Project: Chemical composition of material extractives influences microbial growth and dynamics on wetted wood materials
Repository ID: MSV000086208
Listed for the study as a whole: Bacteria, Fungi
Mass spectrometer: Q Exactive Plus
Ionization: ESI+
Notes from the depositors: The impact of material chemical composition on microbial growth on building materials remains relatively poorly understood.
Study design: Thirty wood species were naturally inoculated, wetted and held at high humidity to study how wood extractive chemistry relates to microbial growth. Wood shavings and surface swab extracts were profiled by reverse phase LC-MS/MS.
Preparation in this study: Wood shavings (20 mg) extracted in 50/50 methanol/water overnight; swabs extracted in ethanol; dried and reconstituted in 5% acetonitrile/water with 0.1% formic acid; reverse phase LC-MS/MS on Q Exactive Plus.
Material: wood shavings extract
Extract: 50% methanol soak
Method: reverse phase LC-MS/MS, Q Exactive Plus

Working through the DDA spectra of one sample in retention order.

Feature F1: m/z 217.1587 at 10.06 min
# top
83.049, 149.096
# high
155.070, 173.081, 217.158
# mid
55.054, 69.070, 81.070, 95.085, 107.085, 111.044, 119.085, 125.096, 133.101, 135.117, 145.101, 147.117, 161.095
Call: Ion formula C15H21O+; adduct and structure open. Confidence 0.99.
Peaks: 217.158 C15H21O+ (precursor); 161.095 C11H13O+ (loss of C4H8); 149.096 C10H13O+ (loss of C5H8); 147.117 C11H15+ (loss of C4H6O); 145.101 C11H13+ (loss of C4H8O); 135.117 C10H15+ (loss of C5H6O); 133.101 C10H13+ (loss of C5H8O); 125.096 C8H13O+ (loss of C7H8); 119.085 C9H11+ (loss of C6H10O); 107.085 C8H11+; 95.085 C7H11+; 83.049 C5H7O+; 81.070 C6H9+; 69.070 C5H9+; 55.054 C4H7+

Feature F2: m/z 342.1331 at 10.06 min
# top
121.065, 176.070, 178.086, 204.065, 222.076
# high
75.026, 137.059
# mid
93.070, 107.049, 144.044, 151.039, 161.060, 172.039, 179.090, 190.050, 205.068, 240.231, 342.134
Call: Ion formula C19H20NO5+; adduct and structure open. Another ion of the same compound would help confirm this. Confidence 0.91.
Peaks: 342.134 C19H20NO5+ (precursor); 222.076 C11H12NO4+; 204.065 C11H10NO3+; 190.050 C10H8NO3+; 178.086 C10H12NO2+; 176.070 C10H10NO2+; 172.039 C10H6NO2+; 161.060 C10H9O2+; 151.039 C8H7O3+; 144.044 C9H6NO+; 137.059 C8H9O2+; 121.065 C8H9O+; 107.049 C7H7O+; 93.070 C7H9+

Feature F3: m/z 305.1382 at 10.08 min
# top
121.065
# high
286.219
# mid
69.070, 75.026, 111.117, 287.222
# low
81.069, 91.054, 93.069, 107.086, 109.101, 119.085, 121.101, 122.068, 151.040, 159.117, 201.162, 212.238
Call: C17H21O5+; most likely C17H20O5 as [M+H]+. No structure assigned. Confidence 0.94.
Ranked candidates for C17H20O5 [M+H]+: Oleocanthal, CC=C(C=O)C(CC=O)CC(=O)OCCc1ccc(O)cc1, p=34%; not listed, p=66%
Peaks: 121.065 C8H9O+; 111.117 C8H15+; 93.069 C7H9+; 69.070 C5H9+

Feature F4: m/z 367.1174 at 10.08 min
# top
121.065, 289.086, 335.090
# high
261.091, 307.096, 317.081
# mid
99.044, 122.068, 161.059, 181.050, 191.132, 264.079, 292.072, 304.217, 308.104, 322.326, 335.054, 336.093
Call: Ion formula C21H19O6+; adduct and structure open. Confidence 1.00.
Peaks: 335.090 C20H15O5+ (loss of CH4O); 317.081 C20H13O4+ (loss of CH6O2); 307.096 C19H15O4+ (loss of C2H4O2); 289.086 C19H13O3+ (loss of C2H6O3); 264.079 C17H12O3+•; 261.091 C18H13O2+; 181.050 C9H9O4+; 161.059 C10H9O2+; 121.065 C8H9O+; 99.044 C5H7O2+

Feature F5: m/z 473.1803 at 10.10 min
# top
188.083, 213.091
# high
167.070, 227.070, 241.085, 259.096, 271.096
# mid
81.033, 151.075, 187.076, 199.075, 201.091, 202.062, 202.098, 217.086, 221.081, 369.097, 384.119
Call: Ion formula C25H29O9+; adduct and structure open. Confidence 0.96.
Peaks: 384.119 C21H20O7+•; 369.097 C20H17O7+; 271.096 C16H15O4+; 259.096 C15H15O4+; 241.085 C15H13O3+; 227.070 C14H11O3+; 221.081 C12H13O4+; 217.086 C13H13O3+; 213.091 C14H13O2+; 202.098 C13H14O2+•; 202.062 C12H10O3+•; 201.091 C13H13O2+; 199.075 C13H11O2+; 188.083 C12H12O2+•; 187.076 C12H11O2+; 167.070 C9H11O3+; 151.075 C9H11O2+; 81.033 C5H5O+

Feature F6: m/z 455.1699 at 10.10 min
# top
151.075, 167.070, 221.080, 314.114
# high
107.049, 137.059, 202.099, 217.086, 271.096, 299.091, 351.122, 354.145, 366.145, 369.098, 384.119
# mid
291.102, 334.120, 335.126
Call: Best ion formula, uncertain: C25H27O8+. Confidence 0.65.
Peaks: 384.119 C21H20O7+•; 369.098 C20H17O7+ (loss of C5H10O); 366.145 C22H22O5+•; 354.145 C21H22O5+•; 351.122 C21H19O5+; 335.126 C21H19O4+; 334.120 C21H18O4+•; 314.114 C18H18O5+•; 299.091 C17H15O5+; 291.102 C19H15O3+; 271.096 C16H15O4+; 221.080 C12H13O4+; 217.086 C13H13O3+; 202.099 C13H14O2+•; 167.070 C9H11O3+; 151.075 C9H11O2+; 137.059 C8H9O2+; 107.049 C7H7O+

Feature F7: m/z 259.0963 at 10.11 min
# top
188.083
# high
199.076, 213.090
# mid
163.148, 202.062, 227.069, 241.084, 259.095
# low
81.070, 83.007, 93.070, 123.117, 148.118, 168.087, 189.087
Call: Ion formula C15H15O4+; adduct and structure open. Confidence 1.00.
Peaks: 259.095 C15H15O4+ (precursor); 227.069 C14H11O3+ (loss of CH4O); 213.090 C14H13O2+ (loss of CH2O2); 202.062 C12H10O3+•; 199.076 C13H11O2+ (loss of C2H4O2); 188.083 C12H12O2+•

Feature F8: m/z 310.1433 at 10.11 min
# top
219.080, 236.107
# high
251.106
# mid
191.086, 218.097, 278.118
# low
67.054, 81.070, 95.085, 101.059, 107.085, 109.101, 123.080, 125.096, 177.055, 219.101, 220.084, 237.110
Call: C19H20NO3+; most likely C19H19NO3 as [M+H]+. No structure assigned. Confidence 0.95.
Peaks: 278.118 C18H16NO2+ (loss of CH4O); 251.106 C17H15O2+ (loss of C2H5NO); 236.107 C16H14NO+ (loss of C3H6O2); 219.080 C16H11O+ (loss of C3H9NO2); 218.097 C16H12N+ (loss of C3H8O3); 191.086 C15H11+; 109.101 C8H13+

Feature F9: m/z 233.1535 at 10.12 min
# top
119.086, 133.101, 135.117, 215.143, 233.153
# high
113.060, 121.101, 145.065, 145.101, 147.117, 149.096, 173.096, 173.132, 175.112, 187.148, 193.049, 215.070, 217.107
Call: Ion formula C15H21O2+; adduct and structure open. Confidence 1.00.
Peaks: 233.153 C15H21O2+ (precursor); 215.143 C15H19O+ (loss of H2O); 187.148 C14H19+ (loss of CH2O2); 175.112 C12H15O+ (loss of C3H6O); 173.132 C13H17+ (loss of C2H4O2); 173.096 C12H13O+ (loss of C3H8O); 149.096 C10H13O+ (loss of C5H8O); 147.117 C11H15+ (loss of C4H6O2); 145.101 C11H13+ (loss of C4H8O2); 145.065 C10H9O+ (loss of C5H12O); 135.117 C10H15+ (loss of C5H6O2); 133.101 C10H13+; 121.101 C9H13+; 119.086 C9H11+; 113.060 C6H9O2+

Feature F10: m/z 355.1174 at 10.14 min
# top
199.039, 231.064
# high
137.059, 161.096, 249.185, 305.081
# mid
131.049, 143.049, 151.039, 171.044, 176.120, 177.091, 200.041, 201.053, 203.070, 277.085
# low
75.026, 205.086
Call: C20H19O6+; most likely C20H18O6 as [M+H]+. No structure assigned. Confidence 0.96.
Ranked candidates for C20H18O6 [M+H]+: COc1cc(C2Oc3c(OC)cc(C=CC=O)cc3C2C=O)ccc1O, p=10%; COc1cc(C=C(C=O)C(C=O)=Cc2ccc(O)c(OC)c2)ccc1O, p=8%; COc1cc(C=C(C=O)c2c(C=CC=O)ccc(OC)c2O)ccc1O, p=4%; not listed, p=78%
Peaks: 305.081 C19H13O4+ (loss of CH6O2); 277.085 C18H13O3+ (loss of C2H6O3); 231.064 C13H11O4+; 203.070 C12H11O3+; 201.053 C12H9O3+; 199.039 C12H7O3+; 177.091 C11H13O2+; 171.044 C11H7O2+; 161.096 C11H13O+; 151.039 C8H7O3+; 143.049 C10H7O+; 137.059 C8H9O2+; 131.049 C9H7O+

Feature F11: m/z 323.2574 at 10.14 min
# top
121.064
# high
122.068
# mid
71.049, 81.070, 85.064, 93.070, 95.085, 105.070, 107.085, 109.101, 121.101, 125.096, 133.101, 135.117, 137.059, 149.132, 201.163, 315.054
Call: Ion formula C20H35O3+; adduct and structure open. Confidence 1.00.
Peaks: 149.132 C11H17+; 137.059 C8H9O2+; 135.117 C10H15+; 133.101 C10H13+; 125.096 C8H13O+; 121.101 C9H13+; 121.064 C8H9O+; 109.101 C8H13+; 107.085 C8H11+; 105.070 C8H9+; 95.085 C7H11+; 93.070 C7H9+; 85.064 C5H9O+; 81.070 C6H9+; 71.049 C4H7O+

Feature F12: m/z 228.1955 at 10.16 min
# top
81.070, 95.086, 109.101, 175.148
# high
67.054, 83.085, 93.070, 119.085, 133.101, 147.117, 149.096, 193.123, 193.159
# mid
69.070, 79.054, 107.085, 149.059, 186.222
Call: Ion formula C13H26NO2+; adduct and structure open. Likely class: Fatty Acyls. Confidence 1.00.
Peaks: 193.159 C13H21O+ (loss of H2O + NH3); 175.148 C13H19+ (loss of 2 H2O + NH3); 147.117 C11H15+ (loss of C2H11NO2); 133.101 C10H13+ (loss of C3H13NO2); 119.085 C9H11+; 109.101 C8H13+; 107.085 C8H11+; 95.086 C7H11+; 93.070 C7H9+; 83.085 C6H11+; 81.070 C6H9+; 79.054 C6H7+; 69.070 C5H9+; 67.054 C5H7+

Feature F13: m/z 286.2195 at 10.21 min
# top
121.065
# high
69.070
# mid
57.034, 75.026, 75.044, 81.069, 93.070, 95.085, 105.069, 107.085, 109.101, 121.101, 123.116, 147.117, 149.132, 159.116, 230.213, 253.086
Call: Level 4: C16H32NOS+.
Peaks: 149.132 C11H17+; 147.117 C11H15+; 123.116 C9H15+; 121.101 C9H13+; 121.065 C8H9O+; 109.101 C8H13+; 107.085 C8H11+; 105.069 C8H9+; 95.085 C7H11+; 93.070 C7H9+; 81.069 C6H9+; 75.026 C3H7S+; 69.070 C5H9+; 57.034 C3H5O+

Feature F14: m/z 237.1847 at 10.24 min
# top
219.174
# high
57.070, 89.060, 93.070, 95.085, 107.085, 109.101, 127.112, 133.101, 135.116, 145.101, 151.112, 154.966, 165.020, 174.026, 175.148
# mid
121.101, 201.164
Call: C15H25O2+; most likely C15H24O2 as [M+H]+. No structure assigned. Confidence 1.00.
Ranked candidates for C15H24O2 [M+H]+: Capsidiol, C=C(C)C1CC=C2C(O)CC(O)C(C)C2(C)C1, p=14%; not listed, p=86%
Peaks: 219.174 C15H23O+ (loss of H2O); 201.164 C15H21+ (loss of 2 H2O); 175.148 C13H19+ (loss of C2H6O2); 151.112 C10H15O+ (loss of C5H10O); 135.116 C10H15+; 133.101 C10H13+; 127.112 C8H15O+; 121.101 C9H13+; 109.101 C8H13+; 107.085 C8H11+; 95.085 C7H11+; 93.070 C7H9+; 57.070 C4H9+

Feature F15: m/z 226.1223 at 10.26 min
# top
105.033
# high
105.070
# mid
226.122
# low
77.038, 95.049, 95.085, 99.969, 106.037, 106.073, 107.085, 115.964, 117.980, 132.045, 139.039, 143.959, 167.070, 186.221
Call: Ion formula C15H16NO+; adduct and structure open. Likely class: Benzene and substituted derivatives. Confidence 1.00.
Peaks: 226.122 C15H16NO+ (precursor); 105.070 C8H9+; 105.033 C7H5O+

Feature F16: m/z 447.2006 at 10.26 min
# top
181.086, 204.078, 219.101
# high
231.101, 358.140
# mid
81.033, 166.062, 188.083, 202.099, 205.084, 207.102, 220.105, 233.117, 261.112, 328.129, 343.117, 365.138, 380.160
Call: C24H30O8, seen as [M+H]+. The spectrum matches epiyangambin, COc1cc(C2OCC3C(c4cc(OC)c(OC)c(OC)c4)OCC23)cc(OC)c1OC (MSI level 2). Class: Lignans, neolignans and related compounds > Furanoid lignans.
Peaks: 365.138 C22H21O5+ (loss of C2H10O3); 358.140 C20H22O6+•; 343.117 C19H19O6+; 261.112 C15H17O4+; 233.117 C14H17O3+; 231.101 C14H15O3+; 219.101 C13H15O3+; 207.102 C12H15O3+; 204.078 C12H12O3+•; 202.099 C13H14O2+•; 181.086 C10H13O3+; 166.062 C9H10O3+•; 81.033 C5H5O+

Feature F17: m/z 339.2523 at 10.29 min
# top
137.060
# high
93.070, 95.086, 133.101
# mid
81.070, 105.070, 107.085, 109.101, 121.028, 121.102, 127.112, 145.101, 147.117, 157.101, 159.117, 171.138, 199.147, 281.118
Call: C20H35O4+; most likely C20H34O4 as [M+H]+. No structure assigned. Confidence 0.91.
Peaks: 171.138 C10H19O2+; 159.117 C12H15+; 157.101 C12H13+; 147.117 C11H15+; 145.101 C11H13+; 137.060 C8H9O2+; 133.101 C10H13+; 127.112 C8H15O+; 121.102 C9H13+; 121.028 C7H5O2+; 109.101 C8H13+; 107.085 C8H11+; 105.070 C8H9+; 95.086 C7H11+; 93.070 C7H9+; 81.070 C6H9+

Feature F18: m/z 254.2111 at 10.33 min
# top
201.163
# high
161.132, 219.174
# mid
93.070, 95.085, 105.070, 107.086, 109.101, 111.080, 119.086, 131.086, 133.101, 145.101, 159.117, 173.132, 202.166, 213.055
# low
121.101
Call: C15H28NO2+; most likely C15H24O2 as [M+NH4]+. No structure assigned. Confidence 0.95.
Peaks: 219.174 C15H23O+ (loss of H2O + NH3); 201.163 C15H21+ (loss of 2 H2O + NH3); 173.132 C13H17+ (loss of C2H11NO2); 161.132 C12H17+ (loss of C3H11NO2); 159.117 C12H15+ (loss of C3H13NO2); 133.101 C10H13+; 131.086 C10H11+; 121.101 C9H13+; 119.086 C9H11+; 111.080 C7H11O+; 109.101 C8H13+; 107.086 C8H11+; 105.070 C8H9+; 95.085 C7H11+; 93.070 C7H9+

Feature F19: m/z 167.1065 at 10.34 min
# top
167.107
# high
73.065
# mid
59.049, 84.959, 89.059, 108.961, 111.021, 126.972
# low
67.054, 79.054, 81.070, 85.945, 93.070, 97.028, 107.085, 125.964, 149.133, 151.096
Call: Ion formula C10H15O2+; adduct and structure open. Confidence 1.00.
Peaks: 167.107 C10H15O2+ (precursor); 107.085 C8H11+ (loss of C2H4O2); 97.028 C5H5O2+ (loss of C5H10); 93.070 C7H9+ (loss of C3H6O2); 81.070 C6H9+ (loss of C4H6O2); 79.054 C6H7+ (loss of C4H8O2); 73.065 C4H9O+ (loss of C6H6O); 67.054 C5H7+; 59.049 C3H7O+

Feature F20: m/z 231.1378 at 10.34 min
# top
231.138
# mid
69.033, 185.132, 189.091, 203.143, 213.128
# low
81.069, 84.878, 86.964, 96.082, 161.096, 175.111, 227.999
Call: Ion formula C15H19O2+; adduct and structure open. Confidence 0.99.
Peaks: 231.138 C15H19O2+ (precursor); 213.128 C15H17O+ (loss of H2O); 203.143 C14H19O+ (loss of CO); 189.091 C12H13O2+ (loss of C3H6); 185.132 C14H17+ (loss of CH2O2); 175.111 C12H15O+ (loss of C3H4O); 161.096 C11H13O+ (loss of C4H6O); 81.069 C6H9+; 69.033 C4H5O+

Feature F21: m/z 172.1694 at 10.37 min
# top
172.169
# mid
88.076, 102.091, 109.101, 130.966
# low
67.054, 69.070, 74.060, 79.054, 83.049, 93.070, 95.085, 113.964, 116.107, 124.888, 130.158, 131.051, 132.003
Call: C10H22NO+; most likely C10H21NO as [M+H]+. No structure assigned. Confidence 0.95.
Ranked candidates for C10H21NO [M+H]+: Decanamide, CCCCCCCCCC(N)=O, p=23%; not listed, p=77%
Peaks: 172.169 C10H22NO+ (precursor); 116.107 C6H14NO+ (loss of C4H8); 109.101 C8H13+ (loss of C2H9NO); 102.091 C5H12NO+ (loss of C5H10); 95.085 C7H11+ (loss of C3H11NO); 93.070 C7H9+ (loss of C3H13NO); 88.076 C4H10NO+ (loss of C6H12); 83.049 C5H7O+ (loss of C5H15N); 79.054 C6H7+ (loss of C4H15NO); 74.060 C3H8NO+ (loss of C7H14); 69.070 C5H9+; 67.054 C5H7+

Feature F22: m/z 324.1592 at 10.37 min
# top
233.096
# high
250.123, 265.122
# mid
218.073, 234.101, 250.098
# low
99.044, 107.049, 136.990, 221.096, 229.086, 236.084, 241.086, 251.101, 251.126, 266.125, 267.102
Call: C20H22NO3+; most likely C20H21NO3 as [M+H]+. No structure assigned. Confidence 0.95.
Ranked candidates for C20H21NO3 [M+H]+: N-Acetylnornuciferine, COc1cc2c3c(c1OC)-c1ccccc1CC3N(C(C)=O)CC2, p=36%; N-[2-(3,4-dimethoxyphenanthren-1-yl)ethyl]acetamide, COc1cc(CCNC(C)=O)c2ccc3ccccc3c2c1OC, p=4%; not listed, p=60%
Peaks: 265.122 C18H17O2+ (loss of C2H5NO); 250.123 C17H16NO+ (loss of C3H6O2); 250.098 C17H14O2+•; 233.096 C17H13O+ (loss of C3H9NO2); 229.086 C14H13O3+ (loss of C6H9N)

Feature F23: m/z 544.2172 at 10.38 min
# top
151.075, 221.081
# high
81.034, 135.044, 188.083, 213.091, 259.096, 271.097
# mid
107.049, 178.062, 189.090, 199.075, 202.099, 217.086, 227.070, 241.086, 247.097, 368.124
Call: Precursor ion composition C28H34NO10+; no structure assigned.
Peaks: 271.097 C16H15O4+; 259.096 C15H15O4+; 247.097 C14H15O4+; 241.086 C15H13O3+; 227.070 C14H11O3+; 221.081 C12H13O4+; 217.086 C13H13O3+; 213.091 C14H13O2+; 202.099 C13H14O2+•; 199.075 C13H11O2+; 189.090 C12H13O2+; 188.083 C12H12O2+•; 178.062 C10H10O3+•; 151.075 C9H11O2+; 135.044 C8H7O2+; 107.049 C7H7O+; 81.034 C5H5O+

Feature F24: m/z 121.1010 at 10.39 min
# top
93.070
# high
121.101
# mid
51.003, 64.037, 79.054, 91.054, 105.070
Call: Ion formula C9H13+; adduct and structure open. Confidence 1.00.
Peaks: 121.101 C9H13+ (precursor); 105.070 C8H9+ (loss of CH4); 93.070 C7H9+ (loss of C2H4); 91.054 C7H7+ (loss of C2H6); 79.054 C6H7+ (loss of C3H6)

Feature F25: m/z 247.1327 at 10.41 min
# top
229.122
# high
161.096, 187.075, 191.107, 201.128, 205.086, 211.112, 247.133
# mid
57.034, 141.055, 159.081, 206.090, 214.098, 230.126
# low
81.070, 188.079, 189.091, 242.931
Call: C15H19O3+; most likely C15H18O3 as [M+H]+. No structure assigned. Confidence 0.80.
Ranked candidates: 3,4-dihydroxy-4,7-dimethyl-6-propan-2-ylnaphthalen-1-one, Cc1cc2c(cc1C(C)C)C(C)(O)C(O)=CC2=O as [M+H]+, p=7%; Cc1cc(O)c(C(C)C)c2c1CCC(C(=O)O)=C2 as [M+H]+, p=6%; Gamma-CEHC, Cc1c(O)cc2c(c1C)OC(C)(CCC(=O)O)CC2 as [M+H-H2O]+, p=4%; not listed, p=83%
Peaks: 247.133 C15H19O3+ (precursor); 229.122 C15H17O2+ (loss of H2O); 211.112 C15H15O+ (loss of 2 H2O); 205.086 C12H13O3+ (loss of C3H6); 201.128 C14H17O+ (loss of CH2O2); 191.107 C12H15O2+ (loss of C3H4O); 189.091 C12H13O2+ (loss of C3H6O); 187.075 C12H11O2+ (loss of C3H8O); 161.096 C11H13O+ (loss of C4H6O2); 141.055 C7H9O3+; 57.034 C3H5O+

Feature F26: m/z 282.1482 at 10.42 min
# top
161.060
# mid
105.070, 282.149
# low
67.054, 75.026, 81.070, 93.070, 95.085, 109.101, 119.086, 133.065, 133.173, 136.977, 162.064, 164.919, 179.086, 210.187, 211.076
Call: Ion formula C18H20NO2+; adduct and structure open. Confidence 1.00.
Peaks: 282.149 C18H20NO2+ (precursor); 161.060 C10H9O2+; 105.070 C8H9+

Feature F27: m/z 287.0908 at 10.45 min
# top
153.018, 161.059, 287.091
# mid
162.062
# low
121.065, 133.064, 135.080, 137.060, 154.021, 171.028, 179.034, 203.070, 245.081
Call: C16H14O5, seen as [M+H]+. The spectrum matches isosakuranetin, COc1ccc(C2CC(=O)c3c(O)cc(O)cc3O2)cc1 (MSI level 2). Belongs to Phenylpropanoids and polyketides / Flavonoids.
Peaks: 287.091 C16H15O5+ (precursor); 203.070 C12H11O3+ (loss of C4H4O2); 179.034 C9H7O4+; 171.028 C7H7O5+; 161.059 C10H9O2+; 153.018 C7H5O4+; 137.060 C8H9O2+; 135.080 C9H11O+; 133.064 C9H9O+; 121.065 C8H9O+

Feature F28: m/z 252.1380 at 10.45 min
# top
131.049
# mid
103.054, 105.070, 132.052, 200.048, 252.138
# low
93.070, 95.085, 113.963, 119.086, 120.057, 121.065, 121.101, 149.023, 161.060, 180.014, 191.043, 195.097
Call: Ion formula C17H18NO+; adduct and structure open. Likely class: Cinnamic acids and derivatives. Confidence 1.00.
Peaks: 252.138 C17H18NO+ (precursor); 131.049 C9H7O+; 105.070 C8H9+; 103.054 C8H7+

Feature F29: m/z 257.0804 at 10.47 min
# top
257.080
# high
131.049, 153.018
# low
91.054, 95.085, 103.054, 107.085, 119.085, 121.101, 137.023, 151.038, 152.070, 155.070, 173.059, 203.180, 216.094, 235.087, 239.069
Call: C15H12O4, [M+H]+: Pinocembrin or an isomer (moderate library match). Oc1cc(O)cc2c1C(=O)CC(c1ccccc1)O2. Class: Phenylpropanoids and polyketides > Flavonoids.
Peaks: 257.080 C15H13O4+ (precursor); 173.059 C11H9O2+ (loss of C4H4O2); 153.018 C7H5O4+; 151.038 C8H7O3+; 131.049 C9H7O+; 103.054 C8H7+
